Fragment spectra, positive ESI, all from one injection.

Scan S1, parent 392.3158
79.0544 <273> <C6H7+>
81.0700 <224> <C6H9+>
91.0542 <227> <C7H7+>
93.0699 <342> <C7H9+>
95.0855 <231> <C7H11+>
105.0699 <280> <C8H9+>
107.0855 <999> <C8H11+>
119.0854 <208> <C9H11+>
121.1012 <236> <C9H13+>
131.0857 <211> <C10H11+>
133.1011 <206> <C10H13+>
135.1169 <130> <C10H15+>
145.1012 <173> <C11H13+>
149.0234 <159> <C8H5O3+>
Which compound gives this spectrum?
Likely formula C24H38O3 ([M+NH4]+, ion C24H42NO3+). Observed at 442 s.

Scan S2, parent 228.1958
81.0700 <405> <C6H9+>
83.0857 <353> <C6H11+>
93.0699 <128> <C7H9+>
95.0856 <999> <C7H11+>
97.1012 <256> <C7H13+>
109.1012 <616> <C8H13+>
119.0856 <145> <C9H11+>
133.1011 <214> <C10H13+ (C3H13NO2 lost)>
147.1169 <113> <C11H15+ (C2H11NO2 lost)>
163.9404 <134>
175.1482 <689> <C13H19+ (2 H2O + NH3 lost)>
181.9509 <120>
193.1588 <301> <C13H21O+ (H2O + NH3 lost)>
228.1963 <132> <C13H26NO2+ precursor>
What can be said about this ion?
The ion is C13H26NO2+. Likely class: Fatty Acyls. Observed at 558 s.

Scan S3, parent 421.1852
241.1219 <174> <C16H17O2+>
293.1529 <181> <C20H21O2+>
297.1485 <190> <C19H21O3+>
311.1640 <283> <C20H23O3+>
315.1580 <183>
339.1595 <333> <C21H23O4+ (CH6O4 lost)>
357.1325 <215> <C20H21O6+ (C2H8O2 lost)>
357.1699 <476> <C21H25O5+ (CH2O2 + H2O lost)>
367.1547 <175> <C22H23O5+ (3 H2O lost)>
375.1848 <218>
385.1647 <299> <C22H25O6+ (2 H2O lost)>
403.1369 <243>
403.1794 <379>
421.1883 <999> <C22H29O8+ precursor>
Identity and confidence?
Likely formula C22H28O8 ([M+H]+, ion C22H29O8+). Observed at 329 s.

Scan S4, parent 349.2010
193.0861 <426> <C11H13O3+>
203.1068 <455> <C13H15O2+>
211.1484 <366> <C16H19+>
219.1019 <548> <C13H15O3+>
221.1172 <399> <C13H17O3+>
229.1223 <319> <C15H17O2+>
247.0966 <276> <C14H15O4+>
257.1533 <999> <C17H21O2+ (C3H8O3 lost)>
275.1638 <422> <C17H23O3+ (C3H6O2 lost)>
285.1842 <564> <C19H25O2+ (CH2O2 + H2O lost)>
303.1930 <276>
313.1790 <512> <C20H25O3+ (2 H2O lost)>
331.1901 <617> <C20H27O4+ (H2O lost)>
349.2007 <743> <C20H29O5+ precursor>
Identity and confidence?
The ion is C20H29O5+. Observed at 531 s.

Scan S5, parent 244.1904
81.0700 <87> <C6H9+>
83.0857 <75> <C6H11+>
93.0699 <33>
95.0855 <76> <C7H11+>
97.1012 <53> <C7H13+>
107.0855 <62> <C8H11+>
121.1012 <55> <C9H13+>
163.1482 <150> <C12H19+ (CH7NO3 lost)>
173.1326 <49> <C13H17+ (H9NO3 lost)>
180.1747 <300> <C12H22N+ (CH2O2 + H2O lost)>
181.1587 <62> <C12H21O+ (CH5NO2 lost)>
198.1852 <58> <C12H24NO+ (CH2O2 lost)>
208.1696 <46> <C13H22NO+ (2 H2O lost)>
226.1803 <999> <C13H24NO2+ (H2O lost)>
What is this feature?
Likely formula C13H25NO3 ([M+H]+, ion C13H26NO3+). Observed at 439 s.
Structure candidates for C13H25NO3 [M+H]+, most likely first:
13-amino-13-oxotridecanoic acid, NC(=O)CCCCCCCCCCCC(=O)O (in silico): 0.21
other: 0.79

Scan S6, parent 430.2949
81.0336 <103> <C5H5O+>
93.0699 <107> <C7H9+>
95.0492 <144> <C6H7O+>
96.0808 <822> <C6H10N+>
107.0855 <98> <C8H11+>
109.0648 <150> <C7H9O+>
109.1013 <77> <C8H13+>
112.0757 <828> <C6H10NO+>
119.0856 <72> <C9H11+>
121.0648 <86> <C8H9O+>
121.1012 <86> <C9H13+>
124.0759 <75> <C7H10NO+>
126.0914 <78> <C7H12NO+>
430.2952 <999> <C26H40NO4+ precursor>
What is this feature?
The ion is C26H40NO4+. Observed at 491 s.

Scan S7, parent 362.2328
93.0700 <336> <C7H9+>
95.0856 <151> <C7H11+>
107.0856 <189> <C8H11+>
119.0857 <176> <C9H11+>
121.1013 <175> <C9H13+>
136.1122 <394> <C9H14N+>
147.0807 <143> <C10H11O+>
154.1227 <135> <C9H16NO+>
162.1280 <178> <C11H16N+>
174.1278 <139> <C12H16N+>
178.1228 <382> <C11H16NO+>
206.1541 <248> <C13H20NO+>
344.2229 <448> <C21H30NO3+ (H2O lost)>
362.2337 <999> <C21H32NO4+ precursor>
Identity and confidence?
Likely formula C21H31NO4 ([M+H]+, ion C21H32NO4+). Observed at 414 s.

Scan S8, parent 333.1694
157.1017 <200> <C12H13+>
159.1177 <188> <C12H15+>
171.1168 <192> <C13H15+>
173.1326 <258> <C13H17+>
185.1326 <220> <C14H17+>
227.1428 <213> <C16H19O+>
241.1594 <293> <C17H21O+ (C2H4O4 lost)>
269.1180 <193> <C17H17O3+ (C2H8O2 lost)>
269.1537 <414> <C18H21O2+ (CH2O2 + H2O lost)>
287.1636 <480> <C18H23O3+ (CH2O2 lost)>
297.1483 <306> <C19H21O3+ (2 H2O lost)>
315.1219 <240>
315.1584 <586> <C19H23O4+ (H2O lost)>
333.1697 <999> <C19H25O5+ precursor>
What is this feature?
The ion is C19H25O5+. Observed at 375 s.

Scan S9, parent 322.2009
109.0648 <15> <C7H9O+>
121.0648 <134> <C8H9O+>
124.0756 <73> <C7H10NO+>
138.0916 <32> <C8H12NO+>
168.1022 <14> <C9H14NO2+>
192.1378 <22> <C12H18NO+>
208.1335 <18> <C12H18NO2+>
220.1332 <52> <C13H18NO2+>
222.1489 <21> <C13H20NO2+>
238.1446 <22> <C13H20NO3+ (C5H8O lost)>
286.1800 <37> <C18H24NO2+ (2 H2O lost)>
304.1613 <14>
304.1903 <262> <C18H26NO3+ (H2O lost)>
322.2014 <999> <C18H28NO4+ precursor>
Identity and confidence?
The ion is C18H28NO4+. Observed at 419 s.

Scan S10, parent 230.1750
81.0700 <59> <C6H9+>
83.0856 <86> <C6H11+>
93.0699 <53> <C7H9+>
95.0855 <37>
97.0648 <30>
107.0855 <44> <C8H11+>
121.1012 <35>
149.1326 <207> <C11H17+ (CH7NO3 lost)>
159.1167 <35>
166.1591 <249> <C11H20N+ (CH2O2 + H2O lost)>
167.1432 <93> <C11H19O+ (CH5NO2 lost)>
184.1699 <66> <C11H22NO+ (CH2O2 lost)>
194.1539 <40> <C12H20NO+ (2 H2O lost)>
212.1646 <999> <C12H22NO2+ (H2O lost)>
Which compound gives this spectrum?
Likely formula C12H23NO3 ([M+H]+, ion C12H24NO3+). Likely class: Fatty Acyls. Observed at 394 s.
Structure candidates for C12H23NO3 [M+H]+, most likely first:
12-amino-12-oxododecanoic acid, NC(=O)CCCCCCCCCCC(=O)O (in silico): 0.21
other: 0.79

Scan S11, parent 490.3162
81.0336 <14>
81.0701 <13>
82.0652 <23>
91.0543 <23>
93.0699 <56> <C7H9+>
109.0648 <25>
110.0965 <786> <C7H12N+>
416.3165 <109> <C26H42NO3+ (C2H2O3 lost)>
444.3115 <13>
454.2973 <26>
462.3208 <33> <C27H44NO5+ (CO lost)>
472.2534 <15>
472.3066 <393> <C28H42NO5+ (H2O lost)>
490.3167 <999> <C28H44NO6+ precursor>
Annotation?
The ion is C28H44NO6+. Observed at 422 s.

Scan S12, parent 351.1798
107.0855 <309> <C8H11+>
157.1017 <313> <C12H13+>
241.1588 <352> <C17H21O+>
245.1542 <359> <C16H21O2+>
259.1319 <347>
259.1691 <391> <C17H23O2+ (C2H4O4 lost)>
269.1538 <438> <C18H21O2+ (CH6O4 lost)>
287.1638 <680> <C18H23O3+ (CH2O2 + H2O lost)>
305.1381 <362> <C17H21O5+ (C2H6O lost)>
305.1747 <573> <C18H25O4+ (CH2O2 lost)>
315.1586 <736> <C19H23O4+ (2 H2O lost)>
333.1326 <341>
333.1692 <999> <C19H25O5+ (H2O lost)>
351.1797 <896> <C19H27O6+ precursor>
Which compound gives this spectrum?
Likely formula C19H26O6 ([M+H]+, ion C19H27O6+). Observed at 395 s.

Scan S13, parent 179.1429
79.0544 <58> <C6H7+>
81.0700 <893> <C6H9+ (C6H10O lost)>
93.0699 <20>
95.0854 <33>
97.0648 <31>
105.0700 <28>
119.0857 <31>
128.9507 <32>
133.1012 <86> <C10H13+ (C2H6O lost)>
135.1168 <33>
136.0645 <40>
146.9615 <27>
161.1326 <322> <C12H17+ (H2O lost)>
179.1431 <999> <C12H19O+ precursor>
Identity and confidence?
The ion is C12H19O+. Observed at 501 s.

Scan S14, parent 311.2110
107.0854 <17>
111.0917 <116> <C6H11N2+>
202.1463 <155> <C13H18N2+•>
203.1544 <999> <C13H19N2+>
247.1326 <20>
265.0152 <19>
293.1385 <20>
293.1729 <12>
293.2014 <35>
311.2112 <307> <C20H27N2O+ precursor>
Best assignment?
Ion formula probably C20H27N2O+. Observed at 430 s.

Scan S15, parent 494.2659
80.0495 <36>
81.0576 <59>
93.0702 <22>
95.0491 <61> <C6H7O+>
96.0808 <999> <C6H10N+>
109.0646 <26>
109.1014 <18>
119.0855 <24>
145.1013 <18>
147.1169 <21>
378.2788 <49>
396.2893 <134> <C26H38NO2+ (H3PO4 lost)>
476.2548 <29>
494.2670 <523> <C26H41NO6P+ precursor>
Identity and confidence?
C26H41NO6P+ fits the precursor and fragments; [M+H]+ of C26H40NO6P. Structure not assigned. Observed at 462 s.

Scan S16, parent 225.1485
85.0650 <64> <C5H9O+>
95.0856 <87> <C7H11+>
99.0441 <68> <C5H7O2+>
107.0856 <132> <C8H11+>
109.1013 <999> <C8H13+>
121.1013 <163> <C9H13+>
131.0856 <74> <C10H11+ (C3H10O3 lost)>
147.1170 <181> <C11H15+ (C2H6O3 lost)>
149.0963 <272> <C10H13O+ (C3H8O2 lost)>
161.1325 <61> <C12H17+ (CH2O2 + H2O lost)>
165.1276 <108> <C11H17O+ (C2H4O2 lost)>
189.1275 <145> <C13H17O+ (2 H2O lost)>
207.1382 <165> <C13H19O2+ (H2O lost)>
225.1486 <300> <C13H21O3+ precursor>
Identity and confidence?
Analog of 7-methylidene-10-oxo-4-propan-2-ylundec-5-enoic acid (C=C(C=CC(CCC(=O)O)C(C)C)CCC(C)=O); mass difference -28.0313, -C2H4. Likely C13H20O3, observed as [M+H]+. The link is tentative. Observed at 422 s.

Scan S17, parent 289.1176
175.1232 <45> <C11H15N2+>
186.0545 <31> <C11H8NO2+>
188.0943 <29>
203.1187 <35> <C12H15N2O+ (C3H2O3 lost)>
214.0740 <31> <C12H10N2O2+•>
228.0889 <28>
229.1584 <31>
231.1377 <29>
243.1140 <151>
243.1742 <29>
261.1236 <77> <C14H17N2O3+ (CO lost)>
271.1076 <296> <C15H15N2O3+ (H2O lost)>
271.1685 <65>
289.1174 <999> <C15H17N2O4+ precursor>
Identity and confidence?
Likely formula C15H16N2O4 ([M+H]+, ion C15H17N2O4+). Observed at 456 s.

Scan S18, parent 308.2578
86.0602 <84> <C4H8NO+>
87.0441 <151> <C4H7O2+>
98.0601 <133> <C5H8NO+>
102.0551 <100> <C4H8NO2+>
104.0707 <623> <C4H10NO2+>
116.0707 <431> <C5H10NO2+>
152.1071 <64> <C9H14NO+>
170.1177 <490> <C9H16NO2+>
172.1334 <488> <C9H18NO2+>
184.1335 <187> <C10H18NO2+>
238.1805 <318> <C14H24NO2+ (C5H10 lost)>
240.1959 <931> <C14H26NO2+ (C5H8 lost)>
291.1594 <83>
308.2585 <999> <C19H34NO2+ precursor>
What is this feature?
The ion is C19H34NO2+. Observed at 419 s.

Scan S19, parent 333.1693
157.1012 <210> <C12H13+>
199.1124 <183> <C14H15O+>
213.1275 <186> <C15H17O+>
241.0968 <327>
241.1590 <247> <C17H21O+ (C2H4O4 lost)>
269.1177 <183> <C17H17O3+ (C2H8O2 lost)>
269.1533 <451> <C18H21O2+ (CH2O2 + H2O lost)>
283.1075 <301>
287.1293 <206>
287.1642 <396> <C18H23O3+ (CH2O2 lost)>
297.1477 <287> <C19H21O3+ (2 H2O lost)>
315.1221 <186>
315.1588 <630> <C19H23O4+ (H2O lost)>
333.1699 <999> <C19H25O5+ precursor>
What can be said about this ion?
Ion formula probably C19H25O5+. Observed at 346 s.

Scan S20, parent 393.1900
119.0854 <198> <C9H11+>
171.1172 <206> <C13H15+>
213.1272 <186> <C15H17O+>
255.1382 <204> <C17H19O2+>
269.1536 <224> <C18H21O2+>
283.1686 <336> <C19H23O2+>
301.1792 <197> <C19H25O3+ (C2H4O4 lost)>
311.1638 <294> <C20H23O3+ (CH6O4 lost)>
329.1746 <523> <C20H25O4+ (CH2O2 + H2O lost)>
347.1864 <315> <C20H27O5+ (CH2O2 lost)>
357.1699 <532> <C21H25O5+ (2 H2O lost)>
375.1415 <287>
375.1812 <769> <C21H27O6+ (H2O lost)>
393.1915 <999> <C21H29O7+ precursor>
What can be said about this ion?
Likely formula C21H28O7 ([M+H]+, ion C21H29O7+). Likely class: Prenol lipids. Observed at 397 s.

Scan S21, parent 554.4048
95.0855 <62> <C7H11+>
147.1169 <30> <C11H15+>
156.1021 <117> <C8H14NO2+>
238.1805 <68> <C14H24NO2+>
284.2212 <28> <C16H30NO3+>
294.2057 <51> <C17H28NO3+>
312.2159 <121>
444.3473 <78> <C28H46NO3+>
462.3580 <90> <C28H48NO4+ (C3H8O3 lost)>
480.3684 <56> <C28H50NO5+ (C3H6O2 lost)>
500.3731 <59> <C31H50NO4+ (3 H2O lost)>
518.3838 <177> <C31H52NO5+ (2 H2O lost)>
536.3945 <238> <C31H54NO6+ (H2O lost)>
554.4054 <999> <C31H56NO7+ precursor>
What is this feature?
Likely formula C31H55NO7 ([M+H]+, ion C31H56NO7+). Observed at 503 s.

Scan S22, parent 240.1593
95.0855 <14> <C7H11+>
98.0966 <41> <C6H12N+>
100.0760 <21> <C5H10NO+>
123.0804 <19> <C8H11O+>
124.1124 <40> <C8H14N+>
152.1435 <16> <C10H18N+ (C3H4O3 lost)>
176.1436 <41> <C12H18N+ (CH2O2 + H2O lost)>
178.1587 <15> <C12H20N+ (CH2O3 lost)>
194.1541 <133> <C12H20NO+ (CH2O2 lost)>
196.1696 <72> <C12H22NO+ (CO2 lost)>
204.1381 <22> <C13H18NO+ (2 H2O lost)>
212.1646 <76> <C12H22NO2+ (CO lost)>
222.1491 <203> <C13H20NO2+ (H2O lost)>
240.1594 <999> <C13H22NO3+ precursor>
Which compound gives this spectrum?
The ion is C13H22NO3+. Observed at 373 s.

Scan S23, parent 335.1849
135.1169 <336> <C10H15+>
145.1011 <175> <C11H13+>
171.1172 <209> <C13H15+>
185.1326 <194> <C14H17+>
229.1225 <195> <C15H17O2+>
243.1383 <292> <C16H19O2+ (C3H8O3 lost)>
271.1327 <353> <C17H19O3+ (C2H8O2 lost)>
271.1690 <474> <C18H23O2+ (CH2O2 + H2O lost)>
289.1435 <383> <C17H21O4+ (C2H6O lost)>
289.1795 <325> <C18H25O3+ (CH2O2 lost)>
299.1638 <322> <C19H23O3+ (2 H2O lost)>
317.1382 <386>
317.1746 <999> <C19H25O4+ (H2O lost)>
335.1852 <817> <C19H27O5+ precursor>
What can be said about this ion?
The ion is C19H27O5+. Observed at 387 s.

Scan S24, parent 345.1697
119.0856 <80> <C9H11+>
157.1013 <82> <C12H13+>
211.1120 <81> <C15H15O+>
253.1584 <149> <C18H21O+ (C2H4O4 lost)>
271.1691 <174> <C18H23O2+ (C2H2O3 lost)>
281.1259 <139>
281.1537 <263> <C19H21O2+ (CH2O2 + H2O lost)>
283.1686 <190> <C19H23O2+ (CH2O3 lost)>
299.1632 <418> <C19H23O3+ (CH2O2 lost)>
309.1476 <111> <C20H21O3+ (2 H2O lost)>
313.1529 <135>
327.1237 <80>
327.1593 <405> <C20H23O4+ (H2O lost)>
345.1707 <999> <C20H25O5+ precursor>
Annotation?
The ion is C20H25O5+. Observed at 342 s.

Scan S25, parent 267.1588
119.0857 <100> <C9H11+>
123.0803 <86> <C8H11O+>
151.0755 <999> <C9H11O2+>
175.0754 <70>
181.0865 <73> <C10H13O3+ (C5H10O lost)>
189.1276 <289> <C13H17O+ (C2H6O3 lost)>
193.0861 <464> <C11H13O3+ (C4H10O lost)>
203.1431 <74> <C14H19O+ (CH2O2 + H2O lost)>
207.1379 <73> <C13H19O2+ (C2H4O2 lost)>
211.0966 <320> <C11H15O4+ (C4H8 lost)>
221.0810 <84>
231.1388 <95> <C15H19O2+ (2 H2O lost)>
249.1485 <542> <C15H21O3+ (H2O lost)>
267.1586 <908> <C15H23O4+ precursor>
Identity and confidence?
Likely formula C15H22O4 ([M+H]+, ion C15H23O4+). Observed at 410 s.

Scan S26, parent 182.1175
91.0543 <11> <C7H7+ (C3H9NO2 lost)>
95.0854 <11> <C7H11+ (C3H5NO2 lost)>
105.0702 <56> <C8H9+ (C2H7NO2 lost)>
107.0728 <26>
108.0807 <10> <C7H10N+ (C3H6O2 lost)>
112.9667 <33>
122.0964 <103> <C8H12N+ (C2H4O2 lost)>
132.0808 <110> <C9H10N+ (CH6O2 lost)>
136.0758 <24> <C8H10NO+ (C2H6O lost)>
150.0915 <931> <C9H12NO+ (CH4O lost)>
152.1075 <10>
158.9731 <11>
164.0707 <26>
182.1176 <999> <C10H16NO2+ precursor>
Identity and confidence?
Level 3: related to the [M+H]+ ion of 5-acetyl-2,6-dimethyl-2,3-dihydro-1H-pyridin-4-one, CC(=O)C1=C(C)NC(C)CC1=O, with +CH2 (+14.0157 Da). Ion C10H16NO2+, neutral C10H15NO2. The scaffold is a hypothesis. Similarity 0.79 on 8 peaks. Observed at 355 s.

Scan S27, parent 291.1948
107.0854 <57> <C8H11+>
133.1012 <84> <C10H13+>
171.1172 <74> <C13H15+>
175.1118 <128> <C12H15O+>
203.1433 <97> <C14H19O+ (C4H8O2 lost)>
211.1482 <59> <C16H19+ (C2H8O3 lost)>
213.1639 <85> <C16H21+ (C2H6O3 lost)>
215.1434 <55> <C15H19O+ (C3H8O2 lost)>
229.1589 <149> <C16H21O+ (C2H6O2 lost)>
231.1395 <56>
231.1743 <292> <C16H23O+ (C2H4O2 lost)>
255.1742 <134> <C18H23O+ (2 H2O lost)>
273.1846 <999> <C18H25O2+ (H2O lost)>
291.1948 <506> <C18H27O3+ precursor>
What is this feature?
Likely formula C18H26O3 ([M+H]+, ion C18H27O3+). Observed at 545 s.

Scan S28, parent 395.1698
243.1377 <344> <C16H19O2+>
257.1537 <284> <C17H21O2+>
267.1366 <295>
271.1323 <331> <C17H19O3+>
285.1481 <540> <C18H21O3+>
289.1427 <281> <C17H21O4+>
303.1589 <344> <C18H23O4+ (C2H4O4 lost)>
313.1428 <564> <C19H21O4+ (CH6O4 lost)>
331.1537 <918> <C19H23O5+ (CH2O2 + H2O lost)>
341.1386 <366> <C20H21O5+ (3 H2O lost)>
349.1650 <375> <C19H25O6+ (CH2O2 lost)>
359.1489 <719> <C20H23O6+ (2 H2O lost)>
377.1600 <872> <C20H25O7+ (H2O lost)>
395.1682 <999> <C20H27O8+ precursor>
Identity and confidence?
Likely formula C20H26O8 ([M+H]+, ion C20H27O8+). Observed at 342 s.

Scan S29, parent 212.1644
81.0700 <225> <C6H9+>
83.0857 <339> <C6H11+>
93.0699 <263> <C7H9+>
95.0855 <152> <C7H11+>
97.0647 <113> <C6H9O+>
107.0856 <209> <C8H11+>
111.0803 <102> <C7H11O+>
121.1010 <134> <C9H13+ (C3H9NO2 lost)>
149.1326 <599> <C11H17+ (CH5NO2 lost)>
159.1168 <108> <C12H15+ (2 H2O + NH3 lost)>
166.1591 <877> <C11H20N+ (CH2O2 lost)>
167.1431 <184> <C11H19O+ (CH3NO lost)>
184.1697 <128> <C11H22NO+ (CO lost)>
212.1645 <999> <C12H22NO2+ precursor>
What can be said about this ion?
The ion is C12H22NO2+. Observed at 394 s.

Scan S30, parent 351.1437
213.1275 <257> <C15H17O+>
217.1229 <261> <C14H17O2+>
241.1223 <340> <C16H17O2+>
259.1329 <352> <C16H19O3+ (C2H4O4 lost)>
269.1185 <261>
269.1530 <288>
287.1276 <553> <C17H19O4+ (CH2O2 + H2O lost)>
287.1637 <507>
305.1379 <436> <C17H21O5+ (CH2O2 lost)>
315.1226 <342> <C18H19O5+ (2 H2O lost)>
315.1589 <435>
333.1333 <530> <C18H21O6+ (H2O lost)>
333.1698 <470>
351.1432 <999> <C18H23O7+ precursor>
Identity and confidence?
The ion is C18H23O7+. Observed at 334 s.

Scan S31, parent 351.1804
107.0858 <264> <C8H11+>
133.1012 <260> <C10H13+>
159.1168 <314> <C12H15+>
231.1381 <284> <C15H19O2+>
241.1581 <255> <C17H21O+>
245.1544 <304> <C16H21O2+>
259.1690 <380> <C17H23O2+ (C2H4O4 lost)>
269.1538 <469> <C18H21O2+ (CH6O4 lost)>
287.1636 <897> <C18H23O3+ (CH2O2 + H2O lost)>
305.1381 <255> <C17H21O5+ (C2H6O lost)>
305.1743 <545> <C18H25O4+ (CH2O2 lost)>
315.1586 <661> <C19H23O4+ (2 H2O lost)>
333.1693 <999> <C19H25O5+ (H2O lost)>
351.1796 <858> <C19H27O6+ precursor>
Annotation?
Likely formula C19H26O6 ([M+H]+, ion C19H27O6+). Observed at 416 s.

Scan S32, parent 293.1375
119.0854 <319> <C9H11+>
133.1011 <285> <C10H13+>
145.1011 <294> <C11H13+>
159.1171 <428> <C12H15+>
173.0967 <327> <C12H13O+>
173.1321 <323> <C13H17+>
187.1115 <409> <C13H15O+>
201.1276 <518> <C14H17O+ (C2H4O4 lost)>
229.1225 <519> <C15H17O2+ (CH2O2 + H2O lost)>
233.1168 <339> <C14H17O3+ (C2H4O2 lost)>
247.1332 <745> <C15H19O3+ (CH2O2 lost)>
275.1277 <772> <C16H19O4+ (H2O lost)>
275.1640 <364>
293.1387 <999> <C16H21O5+ precursor>
Annotation?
The ion is C16H21O5+. Observed at 338 s.

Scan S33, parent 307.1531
133.1012 <227> <C10H13+>
145.1010 <235> <C11H13+>
159.1169 <235> <C12H15+>
173.1324 <273> <C13H17+>
201.1275 <394> <C14H17O+>
215.1075 <219> <C14H15O2+ (C3H8O3 lost)>
215.1437 <260> <C15H19O+ (C2H4O4 lost)>
243.1380 <468> <C16H19O2+ (CH2O2 + H2O lost)>
247.1322 <231> <C15H19O3+ (C2H4O2 lost)>
261.1483 <493> <C16H21O3+ (CH2O2 lost)>
271.1322 <279> <C17H19O3+ (2 H2O lost)>
289.1433 <580> <C17H21O4+ (H2O lost)>
289.1795 <257>
307.1536 <999> <C17H23O5+ precursor>
What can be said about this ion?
The ion is C17H23O5+. Observed at 347 s.

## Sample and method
Source given for the study: environmental samples
Acquired on: Q Exactive
Run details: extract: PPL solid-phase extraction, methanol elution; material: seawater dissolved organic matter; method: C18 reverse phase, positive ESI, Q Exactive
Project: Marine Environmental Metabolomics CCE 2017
